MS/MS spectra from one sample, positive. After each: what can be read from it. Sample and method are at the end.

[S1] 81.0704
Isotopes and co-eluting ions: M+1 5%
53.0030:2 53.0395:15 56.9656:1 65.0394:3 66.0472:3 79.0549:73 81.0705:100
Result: Unknown. Retention 5.8 min. Collision energy 55.

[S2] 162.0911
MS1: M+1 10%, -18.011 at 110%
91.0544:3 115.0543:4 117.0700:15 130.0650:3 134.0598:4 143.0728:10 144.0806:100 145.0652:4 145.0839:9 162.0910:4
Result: Peaks explained: 144.0806 C10H10N+, 117.0700 C9H9+. C10H12NO+; most likely C10H11NO as [M+H]+. No structure assigned. Likely class: Indoles and derivatives. Confidence 0.96. Retention 5.4 min. Collision energy 55.
Chance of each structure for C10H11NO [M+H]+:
  Indole-3-ethanol, OCCc1c[nH]c2ccccc12 (32%)
  2-(2H-isoindol-5-yl)ethanol, OCCc1ccc2c[nH]cc2c1 (3%)
  not listed (65%)

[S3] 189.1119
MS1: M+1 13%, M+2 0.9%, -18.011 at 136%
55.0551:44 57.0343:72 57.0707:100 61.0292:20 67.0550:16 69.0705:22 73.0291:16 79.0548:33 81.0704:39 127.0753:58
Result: Peaks explained: 127.0753 C7H11O2+, 57.0707 C4H9+, 57.0343 C3H5O+, 55.0551 C4H7+. The ion is C9H17O4+. Confidence 0.99. Retention 7.0 min. Collision energy 55.

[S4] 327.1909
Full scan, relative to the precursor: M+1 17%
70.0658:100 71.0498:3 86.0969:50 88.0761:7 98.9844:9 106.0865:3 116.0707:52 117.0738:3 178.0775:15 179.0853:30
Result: Assigned ions: 116.0707 C5H10NO2+, 70.0658 C4H8N+. C16H27N2O5+; most likely C16H26N2O5 as [M+H]+. No structure assigned. Likely class: Carboxylic acids and derivatives. Confidence 0.91. Retention 7.0 min. Collision energy 55.

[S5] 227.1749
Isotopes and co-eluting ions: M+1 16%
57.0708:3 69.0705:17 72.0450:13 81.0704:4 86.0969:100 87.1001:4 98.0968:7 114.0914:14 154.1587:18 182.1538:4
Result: Assigned ions: 154.1587 C10H20N+, 114.0914 C6H12NO+, 86.0969 C5H12N+, 69.0705 C5H9+. C12H23N2O2+; most likely C12H22N2O2 as [M+H]+. No structure assigned. Likely class: Carboxylic acids and derivatives. Confidence 0.96. Retention 5.5 min. Collision energy 55.
Chance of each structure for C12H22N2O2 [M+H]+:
  Cyclo(L-leucyl-leucyl), CC(C)CC1NC(=O)C(CC(C)C)NC1=O (51%)
  Cyclo-(Leu-Ile), CCC(C)C1N=C(O)C(CC(C)C)N=C1O (4%)
  not listed (45%)

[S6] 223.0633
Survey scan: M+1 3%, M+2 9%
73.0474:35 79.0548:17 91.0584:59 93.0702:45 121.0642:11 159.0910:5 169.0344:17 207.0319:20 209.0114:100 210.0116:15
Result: Unassigned. Retention 5.6 min. Collision energy 55.

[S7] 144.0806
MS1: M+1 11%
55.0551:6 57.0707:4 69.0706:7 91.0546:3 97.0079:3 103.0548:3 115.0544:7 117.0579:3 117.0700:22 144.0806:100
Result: Fragment formulas: 117.0700 C9H9+, 115.0544 C9H7+, 103.0548 C8H7+, 91.0546 C7H7+, 55.0551 C4H7+. The ion is C10H10N+. Confidence 0.98. Retention 5.4 min. Collision energy 55.

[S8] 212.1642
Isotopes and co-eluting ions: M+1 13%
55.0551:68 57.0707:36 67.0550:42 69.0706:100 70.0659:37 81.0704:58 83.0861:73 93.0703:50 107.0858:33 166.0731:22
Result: Fragment formulas: 93.0703 C7H9+, 83.0861 C6H11+, 81.0704 C6H9+, 69.0706 C5H9+, 67.0550 C5H7+, 55.0551 C4H7+. The ion is C12H22NO2+. Confidence 1.00. Retention 6.0 min. Collision energy 55.
Chance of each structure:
  12-amino-12-oxododecanoic acid, NC(=O)CCCCCCCCCCC(=O)O as [M+H-H2O]+ (in silico) (6%)
  azacyclotridecane-2,13-dione, O=C1CCCCCCCCCCC(=O)N1 as [M+H]+ (6%)
  not listed (88%)

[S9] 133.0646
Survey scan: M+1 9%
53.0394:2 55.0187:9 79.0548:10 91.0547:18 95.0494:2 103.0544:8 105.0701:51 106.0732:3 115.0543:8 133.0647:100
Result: Main product ions: 115.0543 C9H7+, 105.0701 C8H9+, 103.0544 C8H7+, 91.0547 C7H7+, 79.0548 C6H7+, 55.0187 C3H3O+. The ion is C9H9O+. Confidence 1.00. Retention 6.2 min. Collision energy 55.

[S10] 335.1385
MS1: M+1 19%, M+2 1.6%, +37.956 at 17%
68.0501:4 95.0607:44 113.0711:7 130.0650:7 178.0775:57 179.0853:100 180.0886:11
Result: Assigned ions: 179.0853 C14H11+, 95.0607 C5H7N2+. Ion formula probably C20H19N2O3+. Confidence 0.75. Retention 5.8 min. Collision energy 55.

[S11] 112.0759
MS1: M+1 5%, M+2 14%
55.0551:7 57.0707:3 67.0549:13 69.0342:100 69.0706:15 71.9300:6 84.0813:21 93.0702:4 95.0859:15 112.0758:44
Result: The ion is C6H10NO+. Likely class: Pyrrolidines. Confidence 1.00. Retention 5.9 min. Collision energy 55.

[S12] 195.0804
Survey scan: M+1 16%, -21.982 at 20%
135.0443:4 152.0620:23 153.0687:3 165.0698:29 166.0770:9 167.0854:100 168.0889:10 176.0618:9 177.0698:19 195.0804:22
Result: Main product ions: 177.0698 C14H9+, 167.0854 C13H11+, 165.0698 C13H9+. The ion is C14H11O+. Confidence 1.00. Retention 5.8 min. Collision energy 55.

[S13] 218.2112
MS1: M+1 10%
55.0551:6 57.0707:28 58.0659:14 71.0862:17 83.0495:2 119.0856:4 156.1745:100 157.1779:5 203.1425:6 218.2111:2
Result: C12H28NO2+; most likely C12H27NO2 as [M+H]+. No structure assigned. Confidence 0.98. Retention 5.0 min. Collision energy 55.

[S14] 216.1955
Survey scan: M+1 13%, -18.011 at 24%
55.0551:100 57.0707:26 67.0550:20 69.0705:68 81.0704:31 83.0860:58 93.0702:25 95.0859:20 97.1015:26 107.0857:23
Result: Fragment formulas: 83.0860 C6H11+, 81.0704 C6H9+, 69.0705 C5H9+, 55.0551 C4H7+. The ion is C12H26NO2+. Confidence 1.00. Retention 6.2 min. Collision energy 55.

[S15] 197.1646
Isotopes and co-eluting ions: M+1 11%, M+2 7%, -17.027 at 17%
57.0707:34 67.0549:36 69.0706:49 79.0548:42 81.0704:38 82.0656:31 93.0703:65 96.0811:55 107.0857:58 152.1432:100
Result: The ion is C11H21N2O+. Confidence 0.93. Retention 6.1 min. Collision energy 55.

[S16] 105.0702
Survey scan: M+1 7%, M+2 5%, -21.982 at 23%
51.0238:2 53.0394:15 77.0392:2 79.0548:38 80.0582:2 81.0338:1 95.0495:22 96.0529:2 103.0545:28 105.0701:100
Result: Fragments: 79.0548 C6H7+, 77.0392 C6H5+, 53.0394 C4H5+, 51.0238 C4H3+. The ion is C8H9+. Confidence 1.00. Retention 6.2 min. Collision energy 55.

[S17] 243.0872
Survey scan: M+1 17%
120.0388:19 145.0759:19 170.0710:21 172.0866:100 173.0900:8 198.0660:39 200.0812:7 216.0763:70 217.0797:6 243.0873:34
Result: Assigned ions: 216.0763 C11H10N3O2+, 198.0660 C11H8N3O+, 172.0866 C10H10N3+. [M+H]+ of C12H10N4O2: lumichrome, Cc1cc2nc3[nH]c(=O)[nH]c(=O)c3nc2cc1C. Likely class: Pteridines and derivatives. Confidence 0.92. Retention 5.0 min. Collision energy 55.
Chance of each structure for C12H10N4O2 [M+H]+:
  lumichrome, Cc1cc2nc3[nH]c(=O)[nH]c(=O)c3nc2cc1C (92%)
  not listed (8%)

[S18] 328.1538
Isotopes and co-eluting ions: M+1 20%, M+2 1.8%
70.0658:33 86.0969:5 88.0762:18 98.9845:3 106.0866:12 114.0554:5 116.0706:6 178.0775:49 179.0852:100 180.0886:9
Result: Assigned ions: 179.0852 C14H11+, 116.0706 C5H10NO2+, 106.0866 C4H12NO2+, 88.0762 C4H10NO+, 86.0969 C5H12N+, 70.0658 C4H8N+. C19H22NO4+; most likely C19H21NO4 as [M+H]+. No structure assigned. Likely class: Fluorenes. Confidence 0.98. Retention 7.0 min. Collision energy 55.
Chance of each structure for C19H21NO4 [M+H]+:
  CC(O)C(CO)NC(=O)OCC1c2ccccc2-c2ccccc21 (45%)
  9H-fluoren-9-ylmethyl N,N-bis(2-hydroxyethyl)carbamate, O=C(OCC1c2ccccc2-c2ccccc21)N(CCO)CCO (21%)
  not listed (34%)

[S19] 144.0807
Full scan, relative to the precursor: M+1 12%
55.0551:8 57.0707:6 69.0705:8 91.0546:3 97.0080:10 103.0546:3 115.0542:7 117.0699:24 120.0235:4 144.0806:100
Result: Main product ions: 117.0699 C9H9+, 115.0542 C9H7+, 103.0546 C8H7+, 55.0551 C4H7+. The ion is C10H10N+. Confidence 0.98. Retention 5.9 min. Collision energy 55.

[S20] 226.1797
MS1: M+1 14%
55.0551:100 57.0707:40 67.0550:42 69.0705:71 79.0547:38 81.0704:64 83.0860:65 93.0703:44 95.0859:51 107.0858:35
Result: Fragment formulas: 95.0859 C7H11+, 93.0703 C7H9+, 83.0860 C6H11+, 81.0704 C6H9+, 69.0705 C5H9+, 55.0551 C4H7+. The ion is C13H24NO2+. Confidence 1.00. Retention 6.6 min. Collision energy 55.

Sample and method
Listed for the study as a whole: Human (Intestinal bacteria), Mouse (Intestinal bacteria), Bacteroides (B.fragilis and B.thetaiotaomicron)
Instrument: Thermo Q-Exactive HF
Material: culture medium supernatant
Treatment: 13C-labelled inulin tracer
Method: Fmoc-derivatization-LC-HRMS
Time: 24 h
Project: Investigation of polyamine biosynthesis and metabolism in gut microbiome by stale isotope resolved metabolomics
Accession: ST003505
